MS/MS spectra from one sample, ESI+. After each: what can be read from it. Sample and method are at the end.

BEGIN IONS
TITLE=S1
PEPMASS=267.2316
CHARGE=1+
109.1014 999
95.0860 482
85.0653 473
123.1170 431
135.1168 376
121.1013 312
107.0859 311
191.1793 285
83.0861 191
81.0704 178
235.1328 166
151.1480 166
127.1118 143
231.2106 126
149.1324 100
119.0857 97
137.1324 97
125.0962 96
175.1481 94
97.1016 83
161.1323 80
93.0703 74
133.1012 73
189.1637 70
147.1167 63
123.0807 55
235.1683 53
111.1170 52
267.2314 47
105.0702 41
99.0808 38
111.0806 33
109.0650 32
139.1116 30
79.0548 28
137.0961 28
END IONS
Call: C17H31O2+; most likely C17H30O2 as [M+H]+. No structure assigned. Estimated probability 0.80. Observed at 10.4 min.
Peak formulas, by exact mass: 267.2314 = C17H31O2+ precursor | 231.2106 = C17H27+ loss of 2 H2O | 191.1793 = C14H23+ loss of C3H8O2 | 189.1637 = C14H21+ loss of C3H10O2 | 151.1480 = C11H19+ | 149.1324 = C11H17+ | 137.1324 = C10H17+ | 127.1118 = C8H15O+ | 119.0857 = C9H11+ | 111.1170 = C8H15+ | 109.1014 = C8H13+ | 107.0859 = C8H11+ | 105.0702 = C8H9+ | 97.1016 = C7H13+ | 95.0860 = C7H11+ | 93.0703 = C7H9+ | 85.0653 = C5H9O+ | 83.0861 = C6H11+ | 81.0704 = C6H9+

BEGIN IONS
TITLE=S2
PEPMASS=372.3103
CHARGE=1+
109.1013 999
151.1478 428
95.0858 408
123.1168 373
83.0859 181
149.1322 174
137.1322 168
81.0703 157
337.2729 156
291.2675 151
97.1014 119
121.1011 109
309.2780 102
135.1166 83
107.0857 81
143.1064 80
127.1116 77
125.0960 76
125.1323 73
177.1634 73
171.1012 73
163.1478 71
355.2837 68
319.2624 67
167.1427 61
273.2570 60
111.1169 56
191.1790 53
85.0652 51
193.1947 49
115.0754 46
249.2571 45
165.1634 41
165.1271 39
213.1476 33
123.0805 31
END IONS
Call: Composition C21H42NO4+; not identified further. Estimated probability 1.00. Observed at 10.4 min.
Peak formulas, by exact mass: 355.2837 = C21H39O4+ loss of NH3 | 319.2624 = C21H35O2+ loss of 2 H2O + NH3 | 309.2780 = C20H37O2+ loss of CH5NO2 | 291.2675 = C20H35O+ loss of CH7NO3 | 273.2570 = C20H33+ loss of CH9NO4 | 249.2571 = C18H33+ | 193.1947 = C14H25+ | 191.1790 = C14H23+ | 177.1634 = C13H21+ | 171.1012 = C9H15O3+ | 167.1427 = C11H19O+ | 165.1634 = C12H21+ | 163.1478 = C12H19+ | 151.1478 = C11H19+ | 149.1322 = C11H17+ | 143.1064 = C8H15O2+ | 137.1322 = C10H17+ | 127.1116 = C8H15O+ | 125.1323 = C9H17+ | 115.0754 = C6H11O2+ | 111.1169 = C8H15+ | 109.1013 = C8H13+ | 107.0857 = C8H11+ | 97.1014 = C7H13+ | 95.0858 = C7H11+ | 85.0652 = C5H9O+ | 83.0859 = C6H11+ | 81.0703 = C6H9+

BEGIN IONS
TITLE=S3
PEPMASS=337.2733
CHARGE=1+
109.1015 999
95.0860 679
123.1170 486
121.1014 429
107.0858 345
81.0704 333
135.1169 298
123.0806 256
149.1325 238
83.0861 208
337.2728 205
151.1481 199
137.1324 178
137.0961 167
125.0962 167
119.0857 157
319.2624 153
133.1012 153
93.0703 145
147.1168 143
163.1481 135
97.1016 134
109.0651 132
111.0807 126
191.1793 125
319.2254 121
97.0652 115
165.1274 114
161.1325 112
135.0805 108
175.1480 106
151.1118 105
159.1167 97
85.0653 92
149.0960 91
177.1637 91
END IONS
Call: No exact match. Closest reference: FA 20:3 ([M+H]+ 307.2632), shifted by +30.0106 (+CH2O). Ion C21H37O3+, neutral C21H36O3. Treat the relationship as a lead only. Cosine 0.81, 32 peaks. May be an in-source fragment of S2. Observed at 10.4 min.
Peak formulas, by exact mass: 337.2728 = C21H37O3+ precursor | 319.2624 = C21H35O2+ loss of H2O | 165.1274 = C11H17O+ | 163.1481 = C12H19+ | 161.1325 = C12H17+ | 159.1167 = C12H15+ | 151.1481 = C11H19+ | 151.1118 = C10H15O+ | 149.1325 = C11H17+ | 149.0960 = C10H13O+ | 147.1168 = C11H15+ | 137.1324 = C10H17+ | 135.0805 = C9H11O+ | 119.0857 = C9H11+ | 111.0807 = C7H11O+ | 109.1015 = C8H13+ | 109.0651 = C7H9O+ | 107.0858 = C8H11+ | 97.1016 = C7H13+ | 97.0652 = C6H9O+ | 95.0860 = C7H11+ | 93.0703 = C7H9+ | 85.0653 = C5H9O+ | 83.0861 = C6H11+ | 81.0704 = C6H9+

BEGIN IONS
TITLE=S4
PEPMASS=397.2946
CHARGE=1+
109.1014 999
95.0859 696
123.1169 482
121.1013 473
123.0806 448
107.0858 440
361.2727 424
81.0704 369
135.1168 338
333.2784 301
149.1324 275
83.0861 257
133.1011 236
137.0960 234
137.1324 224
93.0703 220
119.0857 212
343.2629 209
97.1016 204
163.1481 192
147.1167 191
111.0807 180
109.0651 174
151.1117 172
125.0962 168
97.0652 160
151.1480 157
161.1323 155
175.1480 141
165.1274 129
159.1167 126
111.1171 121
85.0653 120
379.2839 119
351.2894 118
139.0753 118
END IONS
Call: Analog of Neodihydroprotolichesterinic acid (CC1C(=O)OC(CCCCCCCCCC(C)(C)C)C1C(=O)O); mass difference +70.0419, +C4H6O. That gives C23H40O5 ([M+H]+). The link is tentative. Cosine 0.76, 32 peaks. Observed at 10.3 min.
Peak formulas, by exact mass: 379.2839 = C23H39O4+ loss of H2O | 343.2629 = C23H35O2+ loss of 3 H2O | 333.2784 = C22H37O2+ loss of CH2O2 + H2O | 175.1480 = C13H19+ | 165.1274 = C11H17O+ | 163.1481 = C12H19+ | 161.1323 = C12H17+ | 151.1480 = C11H19+ | 151.1117 = C10H15O+ | 147.1167 = C11H15+ | 137.1324 = C10H17+ | 119.0857 = C9H11+ | 111.1171 = C8H15+ | 109.1014 = C8H13+ | 109.0651 = C7H9O+ | 107.0858 = C8H11+ | 97.1016 = C7H13+ | 95.0859 = C7H11+ | 93.0703 = C7H9+ | 83.0861 = C6H11+ | 81.0704 = C6H9+

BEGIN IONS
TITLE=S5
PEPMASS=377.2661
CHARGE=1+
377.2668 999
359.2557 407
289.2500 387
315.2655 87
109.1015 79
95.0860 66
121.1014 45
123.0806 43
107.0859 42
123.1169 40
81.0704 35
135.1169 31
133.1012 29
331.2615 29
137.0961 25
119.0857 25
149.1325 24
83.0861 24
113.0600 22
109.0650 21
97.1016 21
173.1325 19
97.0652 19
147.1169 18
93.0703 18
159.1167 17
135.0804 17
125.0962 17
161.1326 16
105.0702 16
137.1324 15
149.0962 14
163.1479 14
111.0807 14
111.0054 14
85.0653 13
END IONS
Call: C21H38NaO4+; most likely C21H38O4 as [M+Na]+. No structure assigned. Estimated probability 0.94. Observed at 10.4 min.
Peak formulas, by exact mass: 377.2668 = C21H38NaO4+ precursor | 359.2557 = C21H36NaO3+ loss of H2O | 331.2615 = C20H36NaO2+ loss of CH2O2 | 315.2655 = C20H36NaO+ loss of CH2O3 | 289.2500 = C18H34NaO+ loss of C3H4O3 | 173.1325 = C13H17+ | 161.1326 = C12H17+ | 159.1167 = C12H15+ | 149.1325 = C11H17+ | 147.1169 = C11H15+ | 135.0804 = C9H11O+ | 119.0857 = C9H11+ | 113.0600 = C6H9O2+ | 109.1015 = C8H13+ | 109.0650 = C7H9O+ | 107.0859 = C8H11+ | 105.0702 = C8H9+ | 97.1016 = C7H13+ | 97.0652 = C6H9O+ | 95.0860 = C7H11+ | 93.0703 = C7H9+ | 83.0861 = C6H11+ | 81.0704 = C6H9+

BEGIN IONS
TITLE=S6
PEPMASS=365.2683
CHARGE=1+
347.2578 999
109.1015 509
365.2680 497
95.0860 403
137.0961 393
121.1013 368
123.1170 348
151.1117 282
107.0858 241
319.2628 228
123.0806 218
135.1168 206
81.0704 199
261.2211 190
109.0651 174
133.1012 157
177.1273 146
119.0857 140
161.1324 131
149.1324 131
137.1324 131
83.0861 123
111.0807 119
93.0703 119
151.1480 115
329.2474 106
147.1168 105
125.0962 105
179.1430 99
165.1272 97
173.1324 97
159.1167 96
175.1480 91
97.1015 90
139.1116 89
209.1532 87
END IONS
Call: Composition C22H37O4+; not identified further. Estimated probability 1.00. Observed at 10.4 min.
Peak formulas, by exact mass: 365.2680 = C22H37O4+ precursor | 347.2578 = C22H35O3+ loss of H2O | 329.2474 = C22H33O2+ loss of 2 H2O | 319.2628 = C21H35O2+ loss of CH2O2 | 261.2211 = C18H29O+ | 209.1532 = C13H21O2+ | 179.1430 = C12H19O+ | 177.1273 = C12H17O+ | 175.1480 = C13H19+ | 173.1324 = C13H17+ | 165.1272 = C11H17O+ | 161.1324 = C12H17+ | 159.1167 = C12H15+ | 151.1480 = C11H19+ | 151.1117 = C10H15O+ | 149.1324 = C11H17+ | 147.1168 = C11H15+ | 139.1116 = C9H15O+ | 137.1324 = C10H17+ | 119.0857 = C9H11+ | 111.0807 = C7H11O+ | 109.1015 = C8H13+ | 109.0651 = C7H9O+ | 107.0858 = C8H11+ | 97.1015 = C7H13+ | 95.0860 = C7H11+ | 93.0703 = C7H9+ | 83.0861 = C6H11+ | 81.0704 = C6H9+

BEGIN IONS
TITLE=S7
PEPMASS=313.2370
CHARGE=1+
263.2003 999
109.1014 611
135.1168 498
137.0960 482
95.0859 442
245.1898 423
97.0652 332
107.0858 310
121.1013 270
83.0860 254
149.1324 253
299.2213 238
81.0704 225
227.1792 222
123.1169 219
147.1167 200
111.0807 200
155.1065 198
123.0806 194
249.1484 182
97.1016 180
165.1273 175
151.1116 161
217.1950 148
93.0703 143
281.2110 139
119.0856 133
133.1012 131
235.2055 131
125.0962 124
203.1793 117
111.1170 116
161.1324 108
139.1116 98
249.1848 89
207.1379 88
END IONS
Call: C18H33O4+; most likely C18H32O4 as [M+H]+. No structure assigned. Estimated probability 0.83. Observed at 10.4 min.
Peak formulas, by exact mass: 299.2213 = C17H31O4+ loss of CH2 | 281.2110 = C17H29O3+ loss of CH4O | 263.2003 = C17H27O2+ loss of CH6O2 | 249.1848 = C16H25O2+ loss of C2H8O2 | 245.1898 = C17H25O+ loss of CH8O3 | 235.2055 = C16H27O+ loss of C2H6O3 | 227.1792 = C17H23+ loss of CH10O4 | 217.1950 = C16H25+ loss of C2H8O4 | 203.1793 = C15H23+ | 165.1273 = C11H17O+ | 161.1324 = C12H17+ | 155.1065 = C9H15O2+ | 151.1116 = C10H15O+ | 149.1324 = C11H17+ | 147.1167 = C11H15+ | 139.1116 = C9H15O+ | 119.0856 = C9H11+ | 111.1170 = C8H15+ | 111.0807 = C7H11O+ | 109.1014 = C8H13+ | 107.0858 = C8H11+ | 97.1016 = C7H13+ | 97.0652 = C6H9O+ | 95.0859 = C7H11+ | 93.0703 = C7H9+ | 83.0860 = C6H11+ | 81.0704 = C6H9+

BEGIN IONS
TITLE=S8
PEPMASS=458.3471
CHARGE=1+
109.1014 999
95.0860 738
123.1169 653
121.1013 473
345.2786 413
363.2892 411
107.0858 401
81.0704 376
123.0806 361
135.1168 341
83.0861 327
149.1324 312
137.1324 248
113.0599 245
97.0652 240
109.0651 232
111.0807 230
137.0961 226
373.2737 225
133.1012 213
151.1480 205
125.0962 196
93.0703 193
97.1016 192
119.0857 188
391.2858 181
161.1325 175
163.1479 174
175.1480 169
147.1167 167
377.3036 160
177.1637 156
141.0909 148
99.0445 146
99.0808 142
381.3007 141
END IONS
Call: C25H48NO6+; most likely C25H44O6 as [M+NH4]+. No structure assigned. Estimated probability 0.97. Observed at 10.5 min.
Peak formulas, by exact mass: 381.3007 = C23H41O4+ loss of C2H7NO2 | 373.2737 = C24H37O3+ loss of CH11NO3 | 363.2892 = C23H39O3+ loss of C2H9NO3 | 345.2786 = C23H37O2+ | 177.1637 = C13H21+ | 175.1480 = C13H19+ | 163.1479 = C12H19+ | 161.1325 = C12H17+ | 151.1480 = C11H19+ | 149.1324 = C11H17+ | 147.1167 = C11H15+ | 141.0909 = C8H13O2+ | 137.1324 = C10H17+ | 119.0857 = C9H11+ | 113.0599 = C6H9O2+ | 111.0807 = C7H11O+ | 109.1014 = C8H13+ | 109.0651 = C7H9O+ | 107.0858 = C8H11+ | 99.0808 = C6H11O+ | 99.0445 = C5H7O2+ | 97.1016 = C7H13+ | 97.0652 = C6H9O+ | 95.0860 = C7H11+ | 93.0703 = C7H9+ | 83.0861 = C6H11+ | 81.0704 = C6H9+

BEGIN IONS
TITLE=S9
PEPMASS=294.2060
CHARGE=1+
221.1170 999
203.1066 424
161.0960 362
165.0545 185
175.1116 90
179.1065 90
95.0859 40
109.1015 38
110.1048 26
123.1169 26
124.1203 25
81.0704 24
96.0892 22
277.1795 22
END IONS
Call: Composition C17H28NO3+; not identified further. Estimated probability 1.00. Observed at 10.4 min.
Peak formulas, by exact mass: 221.1170 = C13H17O3+ loss of C4H11N | 179.1065 = C11H15O2+ | 175.1116 = C12H15O+ | 165.0545 = C9H9O3+ | 161.0960 = C11H13O+

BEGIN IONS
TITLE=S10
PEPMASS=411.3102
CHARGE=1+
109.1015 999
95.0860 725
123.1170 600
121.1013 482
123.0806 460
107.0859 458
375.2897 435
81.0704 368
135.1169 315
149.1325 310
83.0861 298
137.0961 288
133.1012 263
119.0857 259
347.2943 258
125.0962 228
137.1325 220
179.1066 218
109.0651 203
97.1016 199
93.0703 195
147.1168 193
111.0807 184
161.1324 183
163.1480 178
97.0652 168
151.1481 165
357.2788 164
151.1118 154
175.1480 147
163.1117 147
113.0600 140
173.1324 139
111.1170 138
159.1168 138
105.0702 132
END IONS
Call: C24H43O5+; most likely C24H42O5 as [M+H]+. No structure assigned. Estimated probability 0.85. Observed at 10.4 min.
Peak formulas, by exact mass: 375.2897 = C24H39O3+ loss of 2 H2O | 357.2788 = C24H37O2+ loss of 3 H2O | 347.2943 = C23H39O2+ loss of CH2O2 + H2O | 179.1066 = C11H15O2+ | 175.1480 = C13H19+ | 173.1324 = C13H17+ | 163.1480 = C12H19+ | 163.1117 = C11H15O+ | 161.1324 = C12H17+ | 159.1168 = C12H15+ | 151.1481 = C11H19+ | 151.1118 = C10H15O+ | 149.1325 = C11H17+ | 147.1168 = C11H15+ | 137.1325 = C10H17+ | 119.0857 = C9H11+ | 113.0600 = C6H9O2+ | 111.1170 = C8H15+ | 111.0807 = C7H11O+ | 109.1015 = C8H13+ | 109.0651 = C7H9O+ | 107.0859 = C8H11+ | 105.0702 = C8H9+ | 97.1016 = C7H13+ | 97.0652 = C6H9O+ | 95.0860 = C7H11+ | 93.0703 = C7H9+ | 83.0861 = C6H11+ | 81.0704 = C6H9+

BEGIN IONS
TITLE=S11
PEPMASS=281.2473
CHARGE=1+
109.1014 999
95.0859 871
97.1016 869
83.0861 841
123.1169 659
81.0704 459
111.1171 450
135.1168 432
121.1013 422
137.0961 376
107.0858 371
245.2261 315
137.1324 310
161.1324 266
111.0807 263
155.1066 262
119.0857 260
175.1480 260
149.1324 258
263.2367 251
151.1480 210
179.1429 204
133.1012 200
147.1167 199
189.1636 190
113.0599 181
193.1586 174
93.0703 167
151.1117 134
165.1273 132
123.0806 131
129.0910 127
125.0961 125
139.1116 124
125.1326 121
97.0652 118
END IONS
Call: Composition C18H33O2+; not identified further. Likely class: Fatty Acyls. Estimated probability 1.00. Observed at 10.4 min.
Peak formulas, by exact mass: 263.2367 = C18H31O+ loss of H2O | 245.2261 = C18H29+ loss of 2 H2O | 193.1586 = C13H21O+ loss of C5H12O | 179.1429 = C12H19O+ | 165.1273 = C11H17O+ | 155.1066 = C9H15O2+ | 151.1480 = C11H19+ | 151.1117 = C10H15O+ | 149.1324 = C11H17+ | 147.1167 = C11H15+ | 139.1116 = C9H15O+ | 137.1324 = C10H17+ | 129.0910 = C7H13O2+ | 125.1326 = C9H17+ | 119.0857 = C9H11+ | 113.0599 = C6H9O2+ | 111.1171 = C8H15+ | 111.0807 = C7H11O+ | 109.1014 = C8H13+ | 107.0858 = C8H11+ | 97.1016 = C7H13+ | 97.0652 = C6H9O+ | 95.0859 = C7H11+ | 93.0703 = C7H9+ | 83.0861 = C6H11+ | 81.0704 = C6H9+

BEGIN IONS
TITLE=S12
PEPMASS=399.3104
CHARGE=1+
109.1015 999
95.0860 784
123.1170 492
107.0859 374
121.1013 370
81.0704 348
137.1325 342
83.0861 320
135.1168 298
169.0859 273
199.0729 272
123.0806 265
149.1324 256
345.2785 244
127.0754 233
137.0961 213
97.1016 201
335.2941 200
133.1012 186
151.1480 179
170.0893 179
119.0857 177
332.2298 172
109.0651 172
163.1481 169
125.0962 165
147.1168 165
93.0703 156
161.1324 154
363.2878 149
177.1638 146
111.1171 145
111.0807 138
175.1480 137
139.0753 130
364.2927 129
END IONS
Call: C23H43O5+; most likely C23H42O5 as [M+H]+. No structure assigned. Estimated probability 0.91. Observed at 10.4 min.
Peak formulas, by exact mass: 345.2785 = C23H37O2+ loss of 3 H2O | 335.2941 = C22H39O2+ loss of CH2O2 + H2O | 177.1638 = C13H21+ | 175.1480 = C13H19+ | 169.0859 = C9H13O3+ | 163.1481 = C12H19+ | 161.1324 = C12H17+ | 151.1480 = C11H19+ | 149.1324 = C11H17+ | 147.1168 = C11H15+ | 139.0753 = C8H11O2+ | 137.1325 = C10H17+ | 127.0754 = C7H11O2+ | 119.0857 = C9H11+ | 111.1171 = C8H15+ | 111.0807 = C7H11O+ | 109.1015 = C8H13+ | 109.0651 = C7H9O+ | 107.0859 = C8H11+ | 97.1016 = C7H13+ | 95.0860 = C7H11+ | 93.0703 = C7H9+ | 83.0861 = C6H11+ | 81.0704 = C6H9+

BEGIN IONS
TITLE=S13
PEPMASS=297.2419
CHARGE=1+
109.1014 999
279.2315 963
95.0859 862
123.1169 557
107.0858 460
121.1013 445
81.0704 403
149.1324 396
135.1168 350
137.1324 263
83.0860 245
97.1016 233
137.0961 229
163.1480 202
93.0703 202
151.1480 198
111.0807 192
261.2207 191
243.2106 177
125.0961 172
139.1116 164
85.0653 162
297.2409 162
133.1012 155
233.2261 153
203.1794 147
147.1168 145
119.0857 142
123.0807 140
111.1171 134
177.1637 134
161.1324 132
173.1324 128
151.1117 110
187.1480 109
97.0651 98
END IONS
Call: Composition C18H33O3+; not identified further. Estimated probability 1.00. Observed at 10.4 min.
Peak formulas, by exact mass: 297.2409 = C18H33O3+ precursor | 279.2315 = C18H31O2+ loss of H2O | 261.2207 = C18H29O+ loss of 2 H2O | 243.2106 = C18H27+ loss of 3 H2O | 233.2261 = C17H29+ loss of CH2O2 + H2O | 203.1794 = C15H23+ loss of C3H10O3 | 177.1637 = C13H21+ | 163.1480 = C12H19+ | 161.1324 = C12H17+ | 151.1480 = C11H19+ | 151.1117 = C10H15O+ | 149.1324 = C11H17+ | 147.1168 = C11H15+ | 139.1116 = C9H15O+ | 137.1324 = C10H17+ | 119.0857 = C9H11+ | 111.1171 = C8H15+ | 111.0807 = C7H11O+ | 109.1014 = C8H13+ | 107.0858 = C8H11+ | 97.1016 = C7H13+ | 97.0651 = C6H9O+ | 95.0859 = C7H11+ | 93.0703 = C7H9+ | 85.0653 = C5H9O+ | 83.0860 = C6H11+ | 81.0704 = C6H9+

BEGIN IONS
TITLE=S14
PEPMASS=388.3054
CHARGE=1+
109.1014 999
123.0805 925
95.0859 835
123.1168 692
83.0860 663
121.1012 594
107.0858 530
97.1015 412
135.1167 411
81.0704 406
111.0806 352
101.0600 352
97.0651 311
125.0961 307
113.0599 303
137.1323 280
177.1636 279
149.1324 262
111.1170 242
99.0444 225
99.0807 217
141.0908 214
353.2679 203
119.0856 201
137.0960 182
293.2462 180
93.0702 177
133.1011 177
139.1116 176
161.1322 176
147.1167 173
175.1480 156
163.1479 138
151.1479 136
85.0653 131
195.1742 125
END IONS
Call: Composition C21H42NO5+; not identified further. Estimated probability 1.00. Observed at 10.3 min.
Peak formulas, by exact mass: 353.2679 = C21H37O4+ loss of H2O + NH3 | 195.1742 = C13H23O+ | 177.1636 = C13H21+ | 175.1480 = C13H19+ | 163.1479 = C12H19+ | 161.1322 = C12H17+ | 151.1479 = C11H19+ | 149.1324 = C11H17+ | 147.1167 = C11H15+ | 141.0908 = C8H13O2+ | 139.1116 = C9H15O+ | 137.1323 = C10H17+ | 119.0856 = C9H11+ | 113.0599 = C6H9O2+ | 111.1170 = C8H15+ | 111.0806 = C7H11O+ | 109.1014 = C8H13+ | 107.0858 = C8H11+ | 101.0600 = C5H9O2+ | 99.0807 = C6H11O+ | 99.0444 = C5H7O2+ | 97.1015 = C7H13+ | 97.0651 = C6H9O+ | 95.0859 = C7H11+ | 93.0702 = C7H9+ | 85.0653 = C5H9O+ | 83.0860 = C6H11+ | 81.0704 = C6H9+

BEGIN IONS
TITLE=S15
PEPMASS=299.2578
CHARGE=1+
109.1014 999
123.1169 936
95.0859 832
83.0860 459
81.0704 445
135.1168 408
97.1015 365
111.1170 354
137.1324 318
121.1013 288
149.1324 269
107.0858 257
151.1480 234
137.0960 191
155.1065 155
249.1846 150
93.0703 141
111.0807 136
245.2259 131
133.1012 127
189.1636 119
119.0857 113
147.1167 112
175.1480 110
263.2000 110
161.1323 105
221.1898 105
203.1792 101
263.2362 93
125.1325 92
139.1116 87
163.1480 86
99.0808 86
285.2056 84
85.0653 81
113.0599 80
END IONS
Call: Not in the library, but it fragments like FA 18:2 offset by +18.0106 = +H2O. Ion formula C18H35O3+. Probably water added: a hydrated form, or a less dehydrated ion of the same compound; the site is not known. Treat the relationship as a lead only. Observed at 10.4 min.
Peak formulas, by exact mass: 263.2362 = C18H31O+ loss of 2 H2O | 245.2259 = C18H29+ loss of 3 H2O | 163.1480 = C12H19+ | 161.1323 = C12H17+ | 155.1065 = C9H15O2+ | 151.1480 = C11H19+ | 149.1324 = C11H17+ | 147.1167 = C11H15+ | 139.1116 = C9H15O+ | 137.1324 = C10H17+ | 125.1325 = C9H17+ | 119.0857 = C9H11+ | 111.1170 = C8H15+ | 111.0807 = C7H11O+ | 109.1014 = C8H13+ | 107.0858 = C8H11+ | 99.0808 = C6H11O+ | 97.1015 = C7H13+ | 95.0859 = C7H11+ | 93.0703 = C7H9+ | 85.0653 = C5H9O+ | 83.0860 = C6H11+ | 81.0704 = C6H9+

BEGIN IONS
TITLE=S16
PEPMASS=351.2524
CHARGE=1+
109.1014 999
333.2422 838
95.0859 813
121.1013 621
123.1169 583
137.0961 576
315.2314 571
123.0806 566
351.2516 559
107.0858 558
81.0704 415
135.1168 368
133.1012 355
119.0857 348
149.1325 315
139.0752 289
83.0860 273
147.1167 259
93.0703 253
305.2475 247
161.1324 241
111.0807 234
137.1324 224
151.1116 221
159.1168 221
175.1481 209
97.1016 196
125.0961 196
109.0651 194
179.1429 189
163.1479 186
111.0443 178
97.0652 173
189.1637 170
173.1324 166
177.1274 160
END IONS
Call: Composition C21H35O4+; not identified further. Estimated probability 1.00. Observed at 10.3 min.
Peak formulas, by exact mass: 351.2516 = C21H35O4+ precursor | 333.2422 = C21H33O3+ loss of H2O | 315.2314 = C21H31O2+ loss of 2 H2O | 305.2475 = C20H33O2+ loss of CH2O2 | 189.1637 = C14H21+ | 179.1429 = C12H19O+ | 177.1274 = C12H17O+ | 175.1481 = C13H19+ | 173.1324 = C13H17+ | 163.1479 = C12H19+ | 161.1324 = C12H17+ | 159.1168 = C12H15+ | 151.1116 = C10H15O+ | 149.1325 = C11H17+ | 147.1167 = C11H15+ | 139.0752 = C8H11O2+ | 137.1324 = C10H17+ | 119.0857 = C9H11+ | 111.0807 = C7H11O+ | 111.0443 = C6H7O2+ | 109.1014 = C8H13+ | 109.0651 = C7H9O+ | 107.0858 = C8H11+ | 97.1016 = C7H13+ | 97.0652 = C6H9O+ | 95.0859 = C7H11+ | 93.0703 = C7H9+ | 83.0860 = C6H11+ | 81.0704 = C6H9+

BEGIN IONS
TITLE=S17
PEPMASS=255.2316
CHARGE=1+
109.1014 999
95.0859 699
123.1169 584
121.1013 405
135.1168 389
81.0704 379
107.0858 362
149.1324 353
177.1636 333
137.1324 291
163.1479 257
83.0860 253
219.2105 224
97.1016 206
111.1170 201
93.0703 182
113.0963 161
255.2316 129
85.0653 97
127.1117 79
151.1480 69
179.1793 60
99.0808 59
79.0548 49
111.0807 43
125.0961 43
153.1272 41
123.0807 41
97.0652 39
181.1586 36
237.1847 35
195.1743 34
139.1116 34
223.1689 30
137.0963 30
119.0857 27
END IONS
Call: Composition C16H31O2+; not identified further. Estimated probability 1.00. Observed at 10.3 min.
Peak formulas, by exact mass: 255.2316 = C16H31O2+ precursor | 219.2105 = C16H27+ loss of 2 H2O | 179.1793 = C13H23+ loss of C3H8O2 | 177.1636 = C13H21+ loss of C3H10O2 | 153.1272 = C10H17O+ | 151.1480 = C11H19+ | 137.1324 = C10H17+ | 127.1117 = C8H15O+ | 113.0963 = C7H13O+ | 111.1170 = C8H15+ | 111.0807 = C7H11O+ | 109.1014 = C8H13+ | 107.0858 = C8H11+ | 99.0808 = C6H11O+ | 97.1016 = C7H13+ | 95.0859 = C7H11+ | 93.0703 = C7H9+ | 85.0653 = C5H9O+ | 83.0860 = C6H11+ | 81.0704 = C6H9+ | 79.0548 = C6H7+

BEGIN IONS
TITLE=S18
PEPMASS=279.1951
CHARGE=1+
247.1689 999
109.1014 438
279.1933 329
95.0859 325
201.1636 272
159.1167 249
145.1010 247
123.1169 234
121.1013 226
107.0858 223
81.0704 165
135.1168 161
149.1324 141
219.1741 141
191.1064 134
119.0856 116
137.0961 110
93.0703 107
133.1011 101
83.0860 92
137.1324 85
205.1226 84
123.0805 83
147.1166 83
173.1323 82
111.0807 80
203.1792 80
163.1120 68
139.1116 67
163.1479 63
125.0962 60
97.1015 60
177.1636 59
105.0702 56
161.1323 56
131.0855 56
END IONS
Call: Composition C17H27O3+; not identified further. Estimated probability 0.99. Observed at 10.3 min.
Peak formulas, by exact mass: 279.1933 = C17H27O3+ precursor | 247.1689 = C16H23O2+ loss of CH4O | 219.1741 = C15H23O+ loss of C2H4O2 | 205.1226 = C13H17O2+ loss of C4H10O | 203.1792 = C15H23+ loss of C2H4O3 | 201.1636 = C15H21+ loss of C2H6O3 | 191.1064 = C12H15O2+ loss of C5H12O | 177.1636 = C13H21+ | 173.1323 = C13H17+ | 163.1479 = C12H19+ | 163.1120 = C11H15O+ | 161.1323 = C12H17+ | 159.1167 = C12H15+ | 149.1324 = C11H17+ | 147.1166 = C11H15+ | 145.1010 = C11H13+ | 139.1116 = C9H15O+ | 137.1324 = C10H17+ | 131.0855 = C10H11+ | 119.0856 = C9H11+ | 111.0807 = C7H11O+ | 109.1014 = C8H13+ | 107.0858 = C8H11+ | 105.0702 = C8H9+ | 97.1015 = C7H13+ | 95.0859 = C7H11+ | 93.0703 = C7H9+ | 83.0860 = C6H11+ | 81.0704 = C6H9+

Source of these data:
Source given for the study: environmental samples
MS platform: Q Exactive
Setting: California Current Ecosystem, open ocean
Material: seawater dissolved organic matter
Extract: solid-phase extraction, PPL cartridge
Title: Student Cruise 2020 California Current Ecosystem
Keywords: DOM, Ocean, CCE
